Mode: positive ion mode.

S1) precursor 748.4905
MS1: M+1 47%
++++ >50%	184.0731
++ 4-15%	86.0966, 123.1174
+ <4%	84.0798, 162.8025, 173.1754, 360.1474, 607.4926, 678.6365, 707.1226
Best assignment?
Lipid: PC 34:7 (C42H70NO8P, [M+H]+). Elutes at 5.4 min. Energy setting: 30.
Fragment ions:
86.0966 = C5H12N+
123.1174 = C9H15+
184.0731 = C5H15NO4P+

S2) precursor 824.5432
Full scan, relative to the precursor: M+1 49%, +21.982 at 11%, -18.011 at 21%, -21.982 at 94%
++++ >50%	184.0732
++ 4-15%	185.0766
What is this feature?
Composition C45H79NO10P+; not identified further. Class: Glycerophospholipids. Confidence 1.00. Elutes at 5.4 min. Energy setting: 30.
Fragment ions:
184.0732 = C5H15NO4P+

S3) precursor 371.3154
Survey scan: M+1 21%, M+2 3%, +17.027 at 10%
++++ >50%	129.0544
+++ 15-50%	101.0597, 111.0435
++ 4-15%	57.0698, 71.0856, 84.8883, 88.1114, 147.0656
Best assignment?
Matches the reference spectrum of Di(2-ethylhexyl) adipate. Formula C22H42O4, ion [M+H]+, structure C(C)C(CCCC)COC(=O)CCCCC(=O)OCC(CC)CCCC. Isomers are not excluded. Compound class: Lipids and lipid-like molecules / Fatty Acyls. Elutes at 5.4 min. Energy setting: 30.
Fragment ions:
57.0698 = C4H9+ from *CCCC
71.0856 = C5H11+
101.0597 = C5H9O2+
111.0435 = C6H7O2+
129.0544 = C6H9O3+
147.0656 = C6H11O4+

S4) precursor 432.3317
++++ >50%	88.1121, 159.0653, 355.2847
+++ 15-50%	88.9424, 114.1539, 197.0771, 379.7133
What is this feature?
Composition C23H46NO6+; not identified further. Confidence 0.98. Elutes at 5.4 min. Energy setting: 30.
Fragment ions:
159.0653 = C7H11O4+

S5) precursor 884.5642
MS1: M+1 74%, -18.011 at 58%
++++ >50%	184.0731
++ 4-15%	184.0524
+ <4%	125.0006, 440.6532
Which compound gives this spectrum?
Not annotated. Elutes at 5.5 min. Energy setting: 30.

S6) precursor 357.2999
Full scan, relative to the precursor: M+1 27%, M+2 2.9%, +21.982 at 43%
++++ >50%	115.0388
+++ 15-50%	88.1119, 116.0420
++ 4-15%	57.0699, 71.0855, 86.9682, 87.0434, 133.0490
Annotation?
Ion C21H41O4+, likely [M+H]+ of C21H40O4; structure open. Confidence 0.95. Elutes at 5.5 min. Energy setting: 30.
Fragment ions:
57.0699 = C4H9+
71.0855 = C5H11+
87.0434 = C4H7O2+
115.0388 = C5H7O3+
133.0490 = C5H9O4+
Candidates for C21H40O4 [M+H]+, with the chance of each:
bis(2-ethylhexyl) pentanedioate, CCCCC(CC)COC(=O)CCCC(=O)OCC(CC)CCCC: 13%
bis(2-ethylhexyl) 2-methylbutanedioate, CCCCC(CC)COC(=O)CC(C)C(=O)OCC(CC)CCCC: 3%
not listed: 84%

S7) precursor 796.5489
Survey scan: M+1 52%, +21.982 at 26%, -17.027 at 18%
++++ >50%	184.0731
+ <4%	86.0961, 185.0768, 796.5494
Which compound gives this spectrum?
Ion C44H79NO9P+, likely [M+H]+ of C44H78NO9P; structure open. Class: Glycerophospholipids. Confidence 0.96. Elutes at 5.5 min. Energy setting: 30.
Fragment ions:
184.0731 = C5H15NO4P+
796.5494 = C44H79NO9P+ (precursor)

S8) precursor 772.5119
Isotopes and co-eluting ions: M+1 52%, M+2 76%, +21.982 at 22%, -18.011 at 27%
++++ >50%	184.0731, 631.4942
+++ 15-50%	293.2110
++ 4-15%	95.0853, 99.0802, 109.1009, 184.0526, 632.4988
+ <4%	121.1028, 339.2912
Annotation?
Composition C41H75NO10P+; not identified further. Class: Glycerophospholipids. Confidence 0.99. Elutes at 5.5 min. Energy setting: 30.
Fragment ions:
95.0853 = C7H11+
99.0802 = C6H11O+
109.1009 = C8H13+
184.0731 = C5H15NO4P+
293.2110 = C18H29O3+

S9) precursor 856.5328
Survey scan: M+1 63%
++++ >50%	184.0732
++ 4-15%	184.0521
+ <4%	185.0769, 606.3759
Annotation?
No confident match or formula. Elutes at 5.5 min. Energy setting: 30.

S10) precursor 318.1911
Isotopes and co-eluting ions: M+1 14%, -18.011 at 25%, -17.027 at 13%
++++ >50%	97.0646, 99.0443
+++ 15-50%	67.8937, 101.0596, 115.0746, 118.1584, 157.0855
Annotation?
Best ion formula, uncertain: C15H28NO6+. Confidence 0.87. Elutes at 5.5 min. Energy setting: 30.
Fragment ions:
97.0646 = C6H9O+
99.0443 = C5H7O2+
101.0596 = C5H9O2+
115.0746 = C6H11O2+
157.0855 = C8H13O3+

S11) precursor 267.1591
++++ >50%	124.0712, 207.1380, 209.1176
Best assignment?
Composition C15H23O4+; not identified further. Confidence 1.00. Elutes at 5.5 min. Energy setting: 30.
Fragment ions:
207.1380 = C13H19O2+ (loss of C2H4O2)
209.1176 = C12H17O3+ (loss of C3H6O)

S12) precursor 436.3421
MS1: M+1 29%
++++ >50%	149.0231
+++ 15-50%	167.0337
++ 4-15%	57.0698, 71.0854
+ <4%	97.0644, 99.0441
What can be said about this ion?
Ion C26H46NO4+, likely [M+NH4]+ of C26H42O4; structure open. Confidence 0.97. Elutes at 5.5 min. Energy setting: 30.
Fragment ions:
57.0698 = C4H9+
71.0854 = C5H11+
149.0231 = C8H5O3+
167.0337 = C8H7O4+

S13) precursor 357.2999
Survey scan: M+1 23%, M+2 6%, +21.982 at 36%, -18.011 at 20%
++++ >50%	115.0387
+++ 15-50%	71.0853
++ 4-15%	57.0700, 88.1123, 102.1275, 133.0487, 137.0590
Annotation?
Ion C21H41O4+, likely [M+H]+ of C21H40O4; structure open. Class: Fatty Acyls. Confidence 0.97. Elutes at 5.5 min. Energy setting: 30.
Fragment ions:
57.0700 = C4H9+
71.0853 = C5H11+
115.0387 = C5H7O3+
133.0487 = C5H9O4+
137.0590 = C8H9O2+
Candidates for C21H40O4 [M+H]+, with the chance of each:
bis(2-ethylhexyl) pentanedioate, CCCCC(CC)COC(=O)CCCC(=O)OCC(CC)CCCC: 14%
bis(2-ethylhexyl) 2-methylbutanedioate, CCCCC(CC)COC(=O)CC(C)C(=O)OCC(CC)CCCC: 3%
not listed: 83%

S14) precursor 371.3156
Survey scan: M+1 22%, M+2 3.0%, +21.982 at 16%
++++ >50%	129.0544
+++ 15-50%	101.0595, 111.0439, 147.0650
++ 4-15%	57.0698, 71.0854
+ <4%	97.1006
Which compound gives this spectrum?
Di(2-ethylhexyl) adipate, C22H42O4, [M+H]+, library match (level 2). SMILES CCCCC(CC)COC(=O)CCCCC(=O)OCC(CC)CCCC. Belongs to Lipids and lipid-like molecules / Fatty Acyls. Elutes at 5.5 min. Energy setting: 30.
Fragment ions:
57.0698 = C4H9+ from *CCCC
71.0854 = C5H11+
101.0595 = C5H9O2+
111.0439 = C6H7O2+
129.0544 = C6H9O3+
147.0650 = C6H11O4+

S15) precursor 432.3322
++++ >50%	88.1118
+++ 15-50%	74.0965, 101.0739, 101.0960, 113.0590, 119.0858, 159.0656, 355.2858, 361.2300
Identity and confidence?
Composition C23H46NO6+; not identified further. Confidence 0.99. Elutes at 5.6 min. Energy setting: 30.
Fragment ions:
101.0960 = C6H13O+
113.0590 = C6H9O2+
119.0858 = C9H11+
159.0656 = C7H11O4+

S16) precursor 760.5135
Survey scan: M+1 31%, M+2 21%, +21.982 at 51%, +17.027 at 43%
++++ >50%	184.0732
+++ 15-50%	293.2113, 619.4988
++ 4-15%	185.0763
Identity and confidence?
Composition C40H75NO10P+; not identified further. Class: Glycerophospholipids. Confidence 0.97. Elutes at 5.6 min. Energy setting: 30.
Fragment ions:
184.0732 = C5H15NO4P+
293.2113 = C18H29O3+

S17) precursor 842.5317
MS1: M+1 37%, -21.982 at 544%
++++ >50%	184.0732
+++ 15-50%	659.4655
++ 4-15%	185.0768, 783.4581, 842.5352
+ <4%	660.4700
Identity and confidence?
Composition C46H78NNaO9P+; not identified further. Class: Glycerophospholipids. This ion alone may not settle the call. Confidence 0.95. Elutes at 5.6 min. Energy setting: 30.
Fragment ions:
659.4655 = C43H63O5+
842.5352 = C46H78NNaO9P+ (precursor)

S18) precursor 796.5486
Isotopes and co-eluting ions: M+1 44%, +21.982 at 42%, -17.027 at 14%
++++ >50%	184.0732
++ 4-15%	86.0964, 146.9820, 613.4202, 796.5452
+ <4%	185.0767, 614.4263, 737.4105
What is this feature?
Ion C44H79NO9P+, likely [M+H]+ of C44H78NO9P; structure open. Class: Glycerophospholipids. Confidence 0.95. Elutes at 5.6 min. Energy setting: 30.
Fragment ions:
86.0964 = C5H12N+
184.0732 = C5H15NO4P+
613.4202 = C34H62O7P+
796.5452 = C44H79NO9P+ (precursor)

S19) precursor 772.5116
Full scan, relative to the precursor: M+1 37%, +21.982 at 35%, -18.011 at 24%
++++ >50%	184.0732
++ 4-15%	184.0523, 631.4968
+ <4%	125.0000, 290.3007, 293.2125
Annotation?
Composition C41H75NO10P+; not identified further. Class: Glycerophospholipids. Confidence 0.99. Elutes at 5.6 min. Energy setting: 30.
Fragment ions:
184.0732 = C5H15NO4P+

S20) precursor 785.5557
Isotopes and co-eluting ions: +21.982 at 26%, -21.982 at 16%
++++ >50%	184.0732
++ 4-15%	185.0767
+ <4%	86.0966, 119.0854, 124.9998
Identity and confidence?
Unknown. Elutes at 5.6 min. Energy setting: 30.

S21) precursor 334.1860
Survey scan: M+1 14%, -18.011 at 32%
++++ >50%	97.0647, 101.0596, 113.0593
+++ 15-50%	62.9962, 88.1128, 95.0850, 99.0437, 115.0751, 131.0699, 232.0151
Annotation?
Composition C15H28NO7+; not identified further. Confidence 0.97. Elutes at 5.6 min. Energy setting: 30.
Fragment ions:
95.0850 = C7H11+
97.0647 = C6H9O+
99.0437 = C5H7O2+
101.0596 = C5H9O2+
113.0593 = C6H9O2+
115.0751 = C6H11O2+
131.0699 = C6H11O3+

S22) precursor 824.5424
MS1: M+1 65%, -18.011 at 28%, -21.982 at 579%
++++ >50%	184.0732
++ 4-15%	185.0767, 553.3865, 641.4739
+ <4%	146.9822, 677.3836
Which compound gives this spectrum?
Composition C45H79NO10P+; not identified further. Confidence 1.00. Elutes at 5.6 min. Energy setting: 30.
Fragment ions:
184.0732 = C5H15NO4P+
641.4739 = C33H70O9P+

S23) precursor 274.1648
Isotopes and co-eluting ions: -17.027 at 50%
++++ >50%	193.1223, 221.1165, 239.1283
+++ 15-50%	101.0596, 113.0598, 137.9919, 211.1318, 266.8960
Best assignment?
Ion C13H24NO5+, likely [M+NH4]+ of C13H20O5; structure open. Confidence 0.93. Elutes at 5.6 min. Energy setting: 30.
Fragment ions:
101.0596 = C5H9O2+
113.0598 = C6H9O2+
193.1223 = C12H17O2+ (loss of CH7NO3)
211.1318 = C12H19O3+ (loss of CH5NO2)
221.1165 = C13H17O3+ (loss of 2 H2O + NH3)
239.1283 = C13H19O4+ (loss of H2O + NH3)

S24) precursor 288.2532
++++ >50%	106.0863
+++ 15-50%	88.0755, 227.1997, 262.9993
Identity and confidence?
Lauryl diethanolamide, CCCCCCCCCCCC(=O)N(CCO)CCO or a close isomer (C16H33NO3, [M+H]+). Class: Fatty Acyls. Confidence 0.99. Elutes at 5.6 min. Energy setting: 30.
Fragment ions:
88.0755 = C4H10NO+
106.0863 = C4H12NO2+
227.1997 = C14H27O2+ (loss of C2H7NO)
Candidates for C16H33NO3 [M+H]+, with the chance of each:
Lauryl diethanolamide, CCCCCCCCCCCC(=O)N(CCO)CCO: 16%
not listed: 84%

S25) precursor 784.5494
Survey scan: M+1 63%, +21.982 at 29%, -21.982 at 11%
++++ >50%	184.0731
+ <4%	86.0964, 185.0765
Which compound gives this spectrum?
Best ion formula, uncertain: C43H79NO9P+. Elutes at 5.6 min. Energy setting: 30.
Fragment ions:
184.0731 = C5H15NO4P+

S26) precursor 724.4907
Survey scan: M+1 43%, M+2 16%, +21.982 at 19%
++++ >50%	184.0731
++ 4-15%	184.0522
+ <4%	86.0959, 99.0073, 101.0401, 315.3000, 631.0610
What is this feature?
phosphatidylcholine; PC 32:5; C40H70NO8P; [M+H]+. Elutes at 5.7 min. Energy setting: 30.
Fragment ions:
184.0731 = C5H15NO4P+

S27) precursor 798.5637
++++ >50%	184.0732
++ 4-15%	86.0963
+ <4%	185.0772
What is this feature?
[M+H]+ of PC 36:4;O, C44H80NO9P. Confidence 0.98. Elutes at 5.7 min. Energy setting: 30.
Fragment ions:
86.0963 = C5H12N+
184.0732 = C5H15NO4P+

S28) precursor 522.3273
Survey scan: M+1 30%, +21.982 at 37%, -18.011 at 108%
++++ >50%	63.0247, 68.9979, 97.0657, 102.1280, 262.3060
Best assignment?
No annotation. Elutes at 5.7 min. Energy setting: 30.

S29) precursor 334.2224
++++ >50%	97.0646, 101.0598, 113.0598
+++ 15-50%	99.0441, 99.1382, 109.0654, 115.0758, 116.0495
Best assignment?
Composition C16H32NO6+; not identified further. Confidence 0.96. Elutes at 5.7 min. Energy setting: 30.
Fragment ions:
97.0646 = C6H9O+
99.0441 = C5H7O2+
101.0598 = C5H9O2+
109.0654 = C7H9O+
113.0598 = C6H9O2+
115.0758 = C6H11O2+

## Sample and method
Sample origin: Caenorhabditis elegans
Acquired on: Thermo Orbitrap ID-X Tribrid
Study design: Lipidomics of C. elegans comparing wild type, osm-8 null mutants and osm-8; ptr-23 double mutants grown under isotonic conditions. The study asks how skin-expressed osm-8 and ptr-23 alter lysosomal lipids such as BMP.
Time: day 1 adult
Method: positive mode lipidomics, C18
Medium: NGM plates with OP50, 51 mM NaCl
Material: whole worms (day 1 adults)
Genotype: wild type
Project: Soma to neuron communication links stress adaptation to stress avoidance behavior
